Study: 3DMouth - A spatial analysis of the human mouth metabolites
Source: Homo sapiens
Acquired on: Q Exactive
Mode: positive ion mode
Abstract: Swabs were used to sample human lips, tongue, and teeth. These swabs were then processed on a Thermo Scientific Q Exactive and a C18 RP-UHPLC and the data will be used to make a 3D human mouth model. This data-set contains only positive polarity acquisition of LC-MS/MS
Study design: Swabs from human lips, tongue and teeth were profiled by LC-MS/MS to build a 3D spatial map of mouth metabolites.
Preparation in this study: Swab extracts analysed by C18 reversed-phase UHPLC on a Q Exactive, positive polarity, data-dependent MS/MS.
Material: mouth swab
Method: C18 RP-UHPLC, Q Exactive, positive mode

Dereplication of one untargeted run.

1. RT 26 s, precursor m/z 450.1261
85.029; 1680 C4H5O2+
97.029; 1855 C5H5O2+
108.012; 402 C2H6NO2S+
111.045; 277
114.092; 961 C6H12NO+
126.022; 9999 C2H8NO3S+
127.040; 835 C6H7O3+
136.062; 1520 C4H10NO4+
138.022; 1341 C3H8NO3S+
145.051; 539 C6H9O4+
155.070; 3159
156.075; 473
158.117; 1792 C8H16NO2+
168.035; 3112
173.083; 940
176.129; 408 C8H18NO3+
192.035; 495 C6H10NO4S+
204.035; 1151 C3H10NO9+
217.111; 622
234.043; 1044
252.053; 3584
253.057; 292
270.064; 5107 C8H16NO7S+
271.070; 309
288.074; 939 C8H18NO8S+
289.211; 1020
433.207; 2778
434.219; 518
Likely formula C14H27NO13S ([M+H]+, ion C14H28NO13S+).

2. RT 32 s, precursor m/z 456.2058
85.029; 5312 C4H5O2+
86.097; 8089 C5H12N+
88.041; 734 C3H6NO2+
97.030; 2161 C5H5O2+
103.040; 486 C4H7O3+
114.092; 491 C6H12NO+
127.040; 721 C6H7O3+
128.107; 5347 C7H14NO+
132.102; 9999 C6H14NO2+
136.063; 862
145.051; 848 C6H9O4+
158.119; 964 C8H16NO2+
164.989; 497
171.836; 476
174.112; 6681 C8H16NO3+
175.117; 667
210.115; 668 C11H16NO3+
212.130; 717 C11H18NO3+
230.143; 2889
244.242; 471
248.152; 977 C11H22NO5+
258.133; 6988 C12H20NO5+
259.139; 1051
276.144; 6889 C12H22NO6+
277.151; 903
294.159; 940
438.200; 1645 C18H32NO11+ (H2O lost)
438.497; 556
Likely formula C18H33NO12 ([M+H]+, ion C18H34NO12+).
Structure candidates for C18H33NO12 [M+H]+, most likely first: CC(C)CC(NC1OC(CO)C(OC2OC(CO)C(O)C(O)C2O)C(O)C1O)C(=O)O, p=17% | not listed, p=83%

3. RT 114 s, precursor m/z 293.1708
84.081; 499 C5H10N+
102.092; 1133 C5H12NO+
106.066; 321
111.045; 334
114.092; 9999 C6H12NO+
115.095; 680
123.092; 2634 C7H11N2+
123.117; 756 C9H15+
145.051; 312
149.071; 2096 C8H9N2O+
155.070; 804
158.118; 5136 C8H16NO2+
159.123; 404
164.985; 659
173.083; 431 C8H13O4+
176.084; 288
180.982; 323
182.996; 776
193.097; 1237 C10H13N2O2+
193.138; 1260
202.107; 1136 C9H16NO4+ (C3H9NO2 lost)
207.036; 322
215.121; 436
217.110; 316
219.076; 876
233.132; 280
245.186; 478
251.059; 2470
The ion is C12H25N2O6+. Another ion of the same compound would help confirm this.

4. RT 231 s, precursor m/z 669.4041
83.050; 71 C5H7O+
87.045; 89 C4H7O2+
89.061; 250 C4H9O2+
103.076; 774 C5H11O2+
111.045; 470 C6H7O2+
114.092; 65
129.056; 208 C6H9O3+
133.087; 86 C6H13O3+
147.103; 209 C7H15O3+
155.070; 1013
158.120; 164
173.081; 980 C8H13O4+
185.081; 321
217.107; 848
218.113; 65
227.026; 238
229.004; 84
229.109; 85 C11H17O5+
289.216; 64
291.148; 141
389.186; 152
401.180; 505
402.188; 73
433.216; 205
507.250; 80
617.289; 127
635.301; 192
669.402; 9999 C30H62NaO14+ precursor
Likely formula C30H62O14 ([M+Na]+, ion C30H62NaO14+). Another ion of the same compound would help confirm this.

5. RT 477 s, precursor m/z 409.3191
79.055; 56
81.071; 89 C6H9+
89.060; 343
95.017; 239
95.087; 177 C7H11+
97.102; 135 C7H13+
103.077; 344
106.066; 86 C7H8N+
108.069; 88
109.103; 169 C8H13+
121.102; 84 C9H13+
123.092; 1874 C7H11N2+
123.118; 92 C9H15+
128.109; 256 C7H14NO+
133.088; 197
135.118; 295 C10H15+
147.049; 228
149.073; 178 C8H9N2O+
149.134; 57
151.088; 60
173.136; 72
177.166; 481
189.166; 195 C14H21+
225.046; 206
259.242; 1008
260.248; 160
261.200; 152
409.319; 9999 C25H42N2NaO+ precursor
Likely formula C25H42N2O ([M+Na]+, ion C25H42N2NaO+). Class: Benzene and substituted derivatives. Another ion of the same compound would help confirm this.
